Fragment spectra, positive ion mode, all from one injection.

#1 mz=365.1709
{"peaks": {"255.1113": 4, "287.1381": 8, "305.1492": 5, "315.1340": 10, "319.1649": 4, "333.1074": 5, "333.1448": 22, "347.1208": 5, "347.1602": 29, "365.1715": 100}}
Ion formula C18H25N2O6+; adduct and structure open. Elutes at 226 s.
Peaks:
m/z 305.1492 C16H21N2O4+ loss of C2H4O2
m/z 315.1340 C17H19N2O4+ loss of CH6O2
m/z 319.1649 C17H23N2O4+ loss of CH2O2
m/z 333.1448 C17H21N2O5+ loss of CH4O
m/z 347.1602 C18H23N2O5+ loss of H2O
m/z 365.1715 C18H25N2O6+ (precursor)

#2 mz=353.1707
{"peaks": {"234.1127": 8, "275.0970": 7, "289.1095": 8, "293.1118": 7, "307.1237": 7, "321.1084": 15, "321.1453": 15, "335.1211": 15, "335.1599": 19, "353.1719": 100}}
Ion formula C17H25N2O6+; adduct and structure open. This ion alone may not settle the call. Elutes at 218 s.
Peaks:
m/z 234.1127 C13H16NO3+ loss of C4H9NO3
m/z 321.1453 C16H21N2O5+ loss of CH4O
m/z 335.1599 C17H23N2O5+ loss of H2O
m/z 353.1719 C17H25N2O6+ (precursor)

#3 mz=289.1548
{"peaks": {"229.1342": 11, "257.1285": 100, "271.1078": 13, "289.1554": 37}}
Ion formula C16H21N2O3+; adduct and structure open. Elutes at 224 s.
Peaks:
m/z 229.1342 C14H17N2O+ loss of C2H4O2
m/z 257.1285 C15H17N2O2+ loss of CH4O
m/z 289.1554 C16H21N2O3+ (precursor)

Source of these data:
Source given for the study: environmental samples
Acquired on: Q Exactive
Extract: solid phase extraction (PPL), methanol
Method: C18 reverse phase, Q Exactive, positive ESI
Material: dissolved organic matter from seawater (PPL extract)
Project: Lab ETNP 2017 and 2018
